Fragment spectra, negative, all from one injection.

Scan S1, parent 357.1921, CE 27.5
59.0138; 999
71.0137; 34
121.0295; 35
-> C18H29O7-; most likely C18H30O7 as [M-H]-. No structure assigned. (p = 0.96).
Peak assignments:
59.0138 C2H3O2-

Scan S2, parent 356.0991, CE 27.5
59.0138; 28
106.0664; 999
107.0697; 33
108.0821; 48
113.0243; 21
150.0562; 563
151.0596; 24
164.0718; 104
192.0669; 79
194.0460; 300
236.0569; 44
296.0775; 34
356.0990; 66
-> C15H18NO9-; most likely C15H19NO9 as [M-H]-. No structure assigned. Class: Pyridines and derivatives. (p = 0.98).
Peak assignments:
356.0990 C15H18NO9- (precursor)
236.0569 C11H10NO5-
194.0460 C9H8NO4-
192.0669 C10H10NO3-
164.0718 C9H10NO2-
150.0562 C8H8NO2-
108.0821 C7H10N-
106.0664 C7H8N-

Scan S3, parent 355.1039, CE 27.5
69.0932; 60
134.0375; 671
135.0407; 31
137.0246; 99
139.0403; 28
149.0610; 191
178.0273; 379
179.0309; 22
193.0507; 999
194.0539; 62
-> Feruloyl Hexoside, COc1cc(C=CC(=O)OC2OC(CO)C(O)C(O)C2O)ccc1O or a close isomer (C16H20O9, [M-H]-). (p = 0.94).
Peak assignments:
193.0507 C10H9O4-
178.0273 C9H6O4-•
149.0610 C9H9O2-
137.0246 C7H5O3-
134.0375 C8H6O2-•
Possible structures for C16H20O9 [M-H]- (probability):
41% Feruloyl Hexoside, COc1cc(C=CC(=O)OC2OC(CO)C(O)C(O)C2O)ccc1O
59% other

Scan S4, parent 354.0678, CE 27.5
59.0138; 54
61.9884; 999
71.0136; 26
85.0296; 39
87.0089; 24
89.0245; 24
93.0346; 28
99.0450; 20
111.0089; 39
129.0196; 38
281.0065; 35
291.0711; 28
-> Level 4: C11H16NO12-.
Peak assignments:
59.0138 C2H3O2-

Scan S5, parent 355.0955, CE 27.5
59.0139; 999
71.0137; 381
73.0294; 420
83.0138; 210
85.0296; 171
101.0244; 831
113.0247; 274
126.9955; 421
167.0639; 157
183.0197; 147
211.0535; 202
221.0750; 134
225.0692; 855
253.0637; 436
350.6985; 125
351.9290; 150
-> Composition C17H20ClO6-; not identified further. (p = 0.94).
Peak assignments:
253.0637 C13H14ClO3-
225.0692 C12H14ClO2-
221.0750 C13H14ClO-
211.0535 C11H12ClO2-
167.0639 C10H12Cl-
126.9955 C6H4ClO-
113.0247 C5H5O3-
101.0244 C4H5O3-
85.0296 C4H5O2-
83.0138 C4H3O2-
73.0294 C3H5O2-
71.0137 C3H3O2-
59.0139 C2H3O2-

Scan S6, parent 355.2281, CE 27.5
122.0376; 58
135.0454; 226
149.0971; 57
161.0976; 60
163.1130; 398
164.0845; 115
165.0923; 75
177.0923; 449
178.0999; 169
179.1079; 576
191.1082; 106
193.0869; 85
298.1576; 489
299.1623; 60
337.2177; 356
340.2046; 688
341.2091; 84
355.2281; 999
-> C23H31O3-; most likely C23H32O3 as [M-H]-. No structure assigned. (p = 0.99).
Peak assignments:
355.2281 C23H31O3- (precursor)
340.2046 C22H28O3-•
337.2177 C23H29O2-
298.1576 C19H22O3-•
193.0869 C11H13O3-
191.1082 C12H15O2-
179.1079 C11H15O2-
178.0999 C11H14O2-•
177.0923 C11H13O2-
165.0923 C10H13O2-
164.0845 C10H12O2-•
163.1130 C11H15O-
161.0976 C11H13O-
149.0971 C10H13O-
135.0454 C8H7O2-

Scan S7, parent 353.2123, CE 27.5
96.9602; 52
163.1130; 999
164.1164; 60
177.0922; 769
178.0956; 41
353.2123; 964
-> C23H29O3-; most likely C23H30O3 as [M-H]-. No structure assigned. (p = 1.00).
Peak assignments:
353.2123 C23H29O3- (precursor)
177.0922 C11H13O2-
163.1130 C11H15O-
Possible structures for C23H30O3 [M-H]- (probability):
10% Cc1cc(Cc2cc(C)cc(C(C)(C)C=O)c2O)c(O)c(C(C)(C)C)c1 (in silico)
9% Cc1cc(C(C)(C)C)cc(Cc2cc(C(C)(C)C)cc(C=O)c2O)c1O
4% Cc1cc(Cc2cc(C=O)cc(C(C)(C)C)c2O)c(O)c(C(C)(C)C)c1 (in silico)
3% bis(3-tert-butyl-2-hydroxy-5-methylphenyl)methanone, Cc1cc(C(=O)c2cc(C)cc(C(C)(C)C)c2O)c(O)c(C(C)(C)C)c1
74% other

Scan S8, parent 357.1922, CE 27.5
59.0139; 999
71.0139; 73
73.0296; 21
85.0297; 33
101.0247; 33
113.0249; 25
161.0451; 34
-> C18H29O7-; most likely C18H30O7 as [M-H]-. No structure assigned. (p = 0.97).
Peak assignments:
71.0139 C3H3O2-
59.0139 C2H3O2-

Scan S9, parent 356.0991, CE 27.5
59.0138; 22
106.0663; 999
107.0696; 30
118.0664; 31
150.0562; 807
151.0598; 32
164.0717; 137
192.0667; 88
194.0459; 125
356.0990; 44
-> C15H18NO9-; most likely C15H19NO9 as [M-H]-. No structure assigned. Class: Pyridines and derivatives. (p = 0.98).
Peak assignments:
356.0990 C15H18NO9- (precursor)
194.0459 C9H8NO4-
192.0667 C10H10NO3-
164.0717 C9H10NO2-
150.0562 C8H8NO2-
106.0663 C7H8N-

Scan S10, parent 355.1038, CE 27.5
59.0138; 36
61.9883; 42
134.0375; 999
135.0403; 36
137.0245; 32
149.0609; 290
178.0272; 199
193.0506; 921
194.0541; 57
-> Feruloyl Hexoside, COc1cc(C=CC(=O)OC2OC(CO)C(O)C(O)C2O)ccc1O or a close isomer (C16H20O9, [M-H]-). Class: Cinnamic acids and derivatives. (p = 0.94).
Peak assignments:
193.0506 C10H9O4-
178.0272 C9H6O4-•
149.0609 C9H9O2-
134.0375 C8H6O2-•
Possible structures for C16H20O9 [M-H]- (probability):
41% Feruloyl Hexoside, COc1cc(C=CC(=O)OC2OC(CO)C(O)C(O)C2O)ccc1O
59% other

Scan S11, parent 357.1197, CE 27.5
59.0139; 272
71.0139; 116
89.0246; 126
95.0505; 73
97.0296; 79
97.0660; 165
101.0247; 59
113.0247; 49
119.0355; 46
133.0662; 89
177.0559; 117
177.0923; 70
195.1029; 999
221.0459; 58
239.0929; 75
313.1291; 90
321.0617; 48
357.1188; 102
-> C16H21O9-; most likely C16H22O9 as [M-H]-. No structure assigned. (p = 0.79).
Peak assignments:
357.1188 C16H21O9- (precursor)
313.1291 C15H21O7-
239.0929 C12H15O5-
221.0459 C11H9O5-
195.1029 C11H15O3-
177.0923 C11H13O2-
177.0559 C10H9O3-
133.0662 C9H9O-
119.0355 C4H7O4-
113.0247 C5H5O3-
101.0247 C4H5O3-
97.0660 C6H9O-
97.0296 C5H5O2-
95.0505 C6H7O-
89.0246 C3H5O3-
71.0139 C3H3O2-
59.0139 C2H3O2-
Possible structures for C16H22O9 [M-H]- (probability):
15% CC1CC2OC(=O)C3=COC(OC4OC(CO)C(O)C(O)C4O)C1C32
10% CCC1C2=CCOC(=O)C2=COC1OC1OC(CO)C(O)C(O)C1O
8% C=CC1CCOC(OC2OC(CO)C(O)C(O)C2O)C2=COC(=O)C21
6% CC1C2CC3C(=O)OC=C3C(OC3OC(CO)C(O)C(O)C3O)OC12
61% other

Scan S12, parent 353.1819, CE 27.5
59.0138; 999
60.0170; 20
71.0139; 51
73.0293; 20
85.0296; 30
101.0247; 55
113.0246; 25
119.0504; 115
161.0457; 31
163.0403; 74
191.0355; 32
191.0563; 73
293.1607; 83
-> Composition C15H29O9-; not identified further. (p = 1.00).
Peak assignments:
293.1607 C13H25O7-
191.0563 C7H11O6-
163.0403 C9H7O3-
119.0504 C8H7O-
101.0247 C4H5O3-
71.0139 C3H3O2-
59.0138 C2H3O2-

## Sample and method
Study organism: Lygodium japonicum
MS platform: Q Exactive
Dataset: Reference metabolome of Lygodium japonicum, several tissues, redundant spectra removed
